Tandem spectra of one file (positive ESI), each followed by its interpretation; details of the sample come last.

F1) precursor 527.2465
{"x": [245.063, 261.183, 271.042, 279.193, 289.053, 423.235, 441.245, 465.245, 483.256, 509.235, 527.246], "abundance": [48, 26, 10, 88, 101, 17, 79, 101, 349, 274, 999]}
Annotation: C24H40NaO11+; most likely C24H40O11 as [M+Na]+. No structure assigned. RT = 5.4 min.
Peak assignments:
m/z 245.063 C8H14NaO7+
m/z 261.183 C15H26NaO2+
m/z 279.193 C15H28NaO3+
m/z 289.053 C9H14NaO9+
m/z 423.235 C21H36NaO7+ (C3H4O4 lost)
m/z 441.245 C21H38NaO8+ (C3H2O3 lost)
m/z 465.245 C23H38NaO8+ (CH2O3 lost)
m/z 483.256 C23H40NaO9+ (CO2 lost)
m/z 509.235 C24H38NaO10+ (H2O lost)
m/z 527.246 C24H40NaO11+ (precursor)

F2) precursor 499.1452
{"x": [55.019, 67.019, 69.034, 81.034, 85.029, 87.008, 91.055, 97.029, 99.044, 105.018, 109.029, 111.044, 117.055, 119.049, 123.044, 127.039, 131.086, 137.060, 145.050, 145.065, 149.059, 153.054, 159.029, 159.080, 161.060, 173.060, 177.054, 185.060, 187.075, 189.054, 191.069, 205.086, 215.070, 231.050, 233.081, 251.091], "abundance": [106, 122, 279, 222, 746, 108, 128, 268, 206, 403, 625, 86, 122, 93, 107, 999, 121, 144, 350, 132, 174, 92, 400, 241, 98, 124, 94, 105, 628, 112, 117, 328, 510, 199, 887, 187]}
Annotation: Tentative composition C22H27O13+. RT = 5.2 min.
Peak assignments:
m/z 55.019 C3H3O+
m/z 67.019 C4H3O+
m/z 69.034 C4H5O+
m/z 81.034 C5H5O+
m/z 85.029 C4H5O2+
m/z 87.008 C3H3O3+
m/z 91.055 C7H7+
m/z 97.029 C5H5O2+
m/z 99.044 C5H7O2+
m/z 105.018 C3H5O4+
m/z 109.029 C6H5O2+
m/z 111.044 C6H7O2+
m/z 117.055 C5H9O3+
m/z 119.049 C8H7O+
m/z 123.044 C7H7O2+
m/z 127.039 C6H7O3+
m/z 131.086 C10H11+
m/z 137.060 C8H9O2+
m/z 145.050 C6H9O4+
m/z 145.065 C10H9O+
m/z 149.059 C9H9O2+
m/z 153.054 C8H9O3+
m/z 159.029 C6H7O5+
m/z 159.080 C11H11O+
m/z 161.060 C10H9O2+
m/z 173.060 C11H9O2+
m/z 177.054 C10H9O3+
m/z 185.060 C12H9O2+
m/z 187.075 C12H11O2+
m/z 189.054 C11H9O3+
m/z 205.086 C12H13O3+
m/z 215.070 C13H11O3+
m/z 231.050 C9H11O7+
m/z 233.081 C13H13O4+
m/z 251.091 C13H15O5+

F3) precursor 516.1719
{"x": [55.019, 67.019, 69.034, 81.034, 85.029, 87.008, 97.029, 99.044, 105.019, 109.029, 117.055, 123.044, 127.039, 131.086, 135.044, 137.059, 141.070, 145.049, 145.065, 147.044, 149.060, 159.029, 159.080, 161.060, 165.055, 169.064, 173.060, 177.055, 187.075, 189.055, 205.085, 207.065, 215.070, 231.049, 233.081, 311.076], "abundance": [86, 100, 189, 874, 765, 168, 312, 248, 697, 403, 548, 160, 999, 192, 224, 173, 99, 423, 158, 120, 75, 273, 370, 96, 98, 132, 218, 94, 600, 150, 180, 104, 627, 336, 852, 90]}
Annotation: C22H30NO13+; most likely C22H26O13 as [M+NH4]+. No structure assigned. RT = 5.2 min.
Peak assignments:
m/z 55.019 C3H3O+
m/z 67.019 C4H3O+
m/z 69.034 C4H5O+
m/z 81.034 C5H5O+
m/z 85.029 C4H5O2+
m/z 87.008 C3H3O3+
m/z 97.029 C5H5O2+
m/z 99.044 C5H7O2+
m/z 105.019 C3H5O4+
m/z 109.029 C6H5O2+
m/z 117.055 C5H9O3+
m/z 123.044 C7H7O2+
m/z 127.039 C6H7O3+
m/z 131.086 C10H11+
m/z 135.044 C8H7O2+
m/z 137.059 C8H9O2+
m/z 141.070 C11H9+
m/z 145.049 C6H9O4+
m/z 145.065 C10H9O+
m/z 147.044 C9H7O2+
m/z 149.060 C9H9O2+
m/z 159.029 C6H7O5+
m/z 159.080 C11H11O+
m/z 161.060 C10H9O2+
m/z 165.055 C9H9O3+
m/z 169.064 C12H9O+
m/z 173.060 C11H9O2+
m/z 177.055 C10H9O3+
m/z 187.075 C12H11O2+
m/z 189.055 C11H9O3+
m/z 205.085 C12H13O3+
m/z 207.065 C11H11O4+
m/z 215.070 C13H11O3+
m/z 231.049 C9H11O7+
m/z 233.081 C13H13O4+
m/z 311.076 C14H15O8+

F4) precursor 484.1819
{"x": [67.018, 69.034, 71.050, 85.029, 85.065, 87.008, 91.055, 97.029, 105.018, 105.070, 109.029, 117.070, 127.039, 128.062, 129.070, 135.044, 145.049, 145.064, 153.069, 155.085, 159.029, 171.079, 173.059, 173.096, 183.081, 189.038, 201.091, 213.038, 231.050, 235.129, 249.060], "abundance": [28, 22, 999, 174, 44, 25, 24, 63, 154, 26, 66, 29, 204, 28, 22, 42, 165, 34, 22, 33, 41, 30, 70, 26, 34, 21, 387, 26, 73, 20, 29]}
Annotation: C22H30NO11+; most likely C22H26O11 as [M+NH4]+. No structure assigned. RT = 5.4 min.
Peak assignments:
m/z 71.050 C4H7O+
m/z 85.029 C4H5O2+
m/z 85.065 C5H9O+
m/z 97.029 C5H5O2+
m/z 105.018 C3H5O4+
m/z 109.029 C6H5O2+
m/z 127.039 C6H7O3+
m/z 135.044 C8H7O2+
m/z 145.049 C6H9O4+
m/z 159.029 C6H7O5+
m/z 173.059 C11H9O2+
m/z 201.091 C13H13O2+
m/z 231.050 C9H11O7+

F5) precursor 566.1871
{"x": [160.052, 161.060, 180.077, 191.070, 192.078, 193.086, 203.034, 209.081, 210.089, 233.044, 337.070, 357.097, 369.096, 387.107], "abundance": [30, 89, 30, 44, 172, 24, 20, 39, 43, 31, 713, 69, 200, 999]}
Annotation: C26H32NO13+; most likely C26H28O13 as [M+NH4]+. No structure assigned. RT = 4.9 min.
Peak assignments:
m/z 161.060 C10H9O2+
m/z 191.070 C11H11O3+
m/z 192.078 C11H12O3+•
m/z 357.097 C19H17O7+
m/z 369.096 C20H17O7+ (C6H15NO6 lost)
m/z 387.107 C20H19O8+ (C6H13NO5 lost)

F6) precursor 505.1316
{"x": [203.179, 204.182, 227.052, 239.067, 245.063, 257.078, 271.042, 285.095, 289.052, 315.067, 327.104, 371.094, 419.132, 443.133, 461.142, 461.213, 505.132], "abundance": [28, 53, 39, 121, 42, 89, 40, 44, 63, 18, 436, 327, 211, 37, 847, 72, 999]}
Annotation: C22H26NaO12+; most likely C22H26O12 as [M+Na]+. No structure assigned. RT = 5.6 min.
Peak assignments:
m/z 227.052 C8H12NaO6+
m/z 239.067 C13H12NaO3+
m/z 245.063 C8H14NaO7+
m/z 257.078 C13H14NaO4+
m/z 271.042 C9H12NaO8+
m/z 285.095 C11H18NaO7+
m/z 289.052 C9H14NaO9+
m/z 327.104 C13H20NaO8+ (C9H6O4 lost)
m/z 371.094 C14H20NaO10+ (C8H6O2 lost)
m/z 419.132 C19H24NaO9+ (C3H2O3 lost)
m/z 443.133 C21H24NaO9+ (CH2O3 lost)
m/z 461.142 C21H26NaO10+ (CO2 lost)
m/z 505.132 C22H26NaO12+ (precursor)

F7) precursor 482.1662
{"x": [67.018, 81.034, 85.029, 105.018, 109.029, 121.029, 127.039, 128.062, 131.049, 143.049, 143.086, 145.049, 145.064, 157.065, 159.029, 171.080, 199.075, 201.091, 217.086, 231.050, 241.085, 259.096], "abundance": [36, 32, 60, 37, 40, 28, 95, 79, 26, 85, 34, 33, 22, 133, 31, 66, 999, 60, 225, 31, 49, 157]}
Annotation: C22H28NO11+; most likely C22H24O11 as [M+NH4]+. No structure assigned. RT = 5.5 min.
Peak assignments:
m/z 85.029 C4H5O2+
m/z 109.029 C6H5O2+
m/z 127.039 C6H7O3+
m/z 143.049 C10H7O+
m/z 157.065 C11H9O+
m/z 171.080 C12H11O+
m/z 199.075 C13H11O2+
m/z 201.091 C13H13O2+
m/z 217.086 C13H13O3+
m/z 241.085 C15H13O3+
m/z 259.096 C15H15O4+

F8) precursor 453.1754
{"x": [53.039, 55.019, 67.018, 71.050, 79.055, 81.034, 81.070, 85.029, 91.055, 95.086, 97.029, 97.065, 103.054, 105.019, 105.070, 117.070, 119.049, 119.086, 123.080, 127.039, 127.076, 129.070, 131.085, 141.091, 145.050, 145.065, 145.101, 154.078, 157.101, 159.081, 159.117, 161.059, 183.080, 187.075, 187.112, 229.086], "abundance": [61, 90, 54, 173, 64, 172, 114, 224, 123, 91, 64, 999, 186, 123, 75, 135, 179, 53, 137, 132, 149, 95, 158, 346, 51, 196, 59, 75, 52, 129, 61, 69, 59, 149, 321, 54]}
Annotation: The ion is C22H29O10+. RT = 5.6 min.
Peak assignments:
m/z 53.039 C4H5+
m/z 55.019 C3H3O+
m/z 67.018 C4H3O+
m/z 71.050 C4H7O+
m/z 79.055 C6H7+
m/z 81.034 C5H5O+
m/z 81.070 C6H9+
m/z 85.029 C4H5O2+
m/z 91.055 C7H7+
m/z 95.086 C7H11+
m/z 97.029 C5H5O2+
m/z 97.065 C6H9O+
m/z 103.054 C8H7+
m/z 105.019 C3H5O4+
m/z 105.070 C8H9+
m/z 117.070 C9H9+
m/z 119.049 C8H7O+
m/z 119.086 C9H11+
m/z 123.080 C8H11O+
m/z 127.039 C6H7O3+
m/z 127.076 C7H11O2+
m/z 129.070 C10H9+
m/z 131.085 C10H11+
m/z 141.091 C8H13O2+
m/z 145.050 C6H9O4+
m/z 145.065 C10H9O+
m/z 145.101 C11H13+
m/z 157.101 C12H13+
m/z 159.081 C11H11O+
m/z 159.117 C12H15+
m/z 161.059 C10H9O2+
m/z 183.080 C13H11O+
m/z 187.075 C12H11O2+
m/z 187.112 C13H15O+
m/z 229.086 C14H13O3+

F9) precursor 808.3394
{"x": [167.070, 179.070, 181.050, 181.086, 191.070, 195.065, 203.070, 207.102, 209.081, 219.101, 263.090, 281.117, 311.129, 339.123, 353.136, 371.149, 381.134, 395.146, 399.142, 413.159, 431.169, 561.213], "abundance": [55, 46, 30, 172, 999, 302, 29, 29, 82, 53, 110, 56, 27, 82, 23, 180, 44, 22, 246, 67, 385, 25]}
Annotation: C39H54NO17+; most likely C39H50O17 as [M+NH4]+. No structure assigned. Likely class: Lignan glycosides. RT = 5.5 min.
Peak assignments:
m/z 167.070 C9H11O3+
m/z 179.070 C10H11O3+
m/z 181.086 C10H13O3+
m/z 191.070 C11H11O3+
m/z 195.065 C10H11O4+
m/z 209.081 C11H13O4+
m/z 219.101 C13H15O3+
m/z 263.090 C14H15O5+
m/z 281.117 C18H17O3+
m/z 339.123 C20H19O5+
m/z 371.149 C21H23O6+
m/z 381.134 C22H21O6+
m/z 399.142 C22H23O7+
m/z 413.159 C23H25O7+
m/z 431.169 C23H27O8+

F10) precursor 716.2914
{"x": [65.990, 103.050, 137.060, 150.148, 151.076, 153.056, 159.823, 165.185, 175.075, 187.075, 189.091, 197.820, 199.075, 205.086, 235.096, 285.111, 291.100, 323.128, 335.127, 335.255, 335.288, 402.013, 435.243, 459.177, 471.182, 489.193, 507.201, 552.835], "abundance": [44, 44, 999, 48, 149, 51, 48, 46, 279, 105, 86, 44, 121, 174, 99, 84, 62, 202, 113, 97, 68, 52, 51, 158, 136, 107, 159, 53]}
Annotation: C36H46NO14+; most likely C36H42O14 as [M+NH4]+. No structure assigned. RT = 5.2 min.
Peak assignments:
m/z 137.060 C8H9O2+
m/z 151.076 C9H11O2+
m/z 153.056 C8H9O3+
m/z 175.075 C11H11O2+
m/z 187.075 C12H11O2+
m/z 189.091 C12H13O2+
m/z 199.075 C13H11O2+
m/z 205.086 C12H13O3+
m/z 235.096 C13H15O4+
m/z 323.128 C20H19O4+
m/z 335.127 C21H19O4+
m/z 489.193 C29H29O7+
m/z 507.201 C29H31O8+

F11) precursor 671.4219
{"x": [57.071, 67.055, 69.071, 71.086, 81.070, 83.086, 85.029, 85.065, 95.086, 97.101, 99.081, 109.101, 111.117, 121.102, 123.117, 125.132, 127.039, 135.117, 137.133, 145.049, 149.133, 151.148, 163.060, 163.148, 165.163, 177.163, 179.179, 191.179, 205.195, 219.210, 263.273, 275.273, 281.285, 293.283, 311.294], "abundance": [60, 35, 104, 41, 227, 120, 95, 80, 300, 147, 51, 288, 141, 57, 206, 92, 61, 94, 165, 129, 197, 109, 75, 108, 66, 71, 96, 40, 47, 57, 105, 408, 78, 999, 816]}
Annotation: The ion is C32H63O14+. RT = 5.1 min.
Peak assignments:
m/z 57.071 C4H9+
m/z 69.071 C5H9+
m/z 71.086 C5H11+
m/z 81.070 C6H9+
m/z 83.086 C6H11+
m/z 85.029 C4H5O2+
m/z 85.065 C5H9O+
m/z 95.086 C7H11+
m/z 97.101 C7H13+
m/z 99.081 C6H11O+
m/z 109.101 C8H13+
m/z 111.117 C8H15+
m/z 121.102 C9H13+
m/z 123.117 C9H15+
m/z 125.132 C9H17+
m/z 127.039 C6H7O3+
m/z 135.117 C10H15+
m/z 137.133 C10H17+
m/z 145.049 C6H9O4+
m/z 149.133 C11H17+
m/z 151.148 C11H19+
m/z 163.060 C6H11O5+
m/z 163.148 C12H19+
m/z 165.163 C12H21+
m/z 177.163 C13H21+
m/z 179.179 C13H23+
m/z 205.195 C15H25+
m/z 219.210 C16H27+
m/z 263.273 C19H35+
m/z 275.273 C20H35+
m/z 281.285 C19H37O+
m/z 293.283 C20H37O+
m/z 311.294 C20H39O2+

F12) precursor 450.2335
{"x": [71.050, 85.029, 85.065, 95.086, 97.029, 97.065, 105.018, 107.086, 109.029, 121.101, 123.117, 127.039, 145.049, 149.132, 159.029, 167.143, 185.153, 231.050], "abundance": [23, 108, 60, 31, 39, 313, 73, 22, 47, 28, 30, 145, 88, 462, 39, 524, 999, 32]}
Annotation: C20H36NO10+; most likely C20H32O10 as [M+NH4]+. No structure assigned. RT = 5.4 min.
Peak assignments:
m/z 85.029 C4H5O2+
m/z 85.065 C5H9O+
m/z 97.065 C6H9O+
m/z 105.018 C3H5O4+
m/z 109.029 C6H5O2+
m/z 127.039 C6H7O3+
m/z 145.049 C6H9O4+
m/z 149.132 C11H17+
m/z 167.143 C11H19O+
m/z 185.153 C11H21O2+

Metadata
Source: Matricaria chamomilla var. recutita
Acquired on: Orbitrap Fusion
Study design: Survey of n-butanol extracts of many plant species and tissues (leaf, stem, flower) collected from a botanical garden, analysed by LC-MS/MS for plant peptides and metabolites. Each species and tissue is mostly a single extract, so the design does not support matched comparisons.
Material: leaf
Setting: botanical garden, adult live plants
Title: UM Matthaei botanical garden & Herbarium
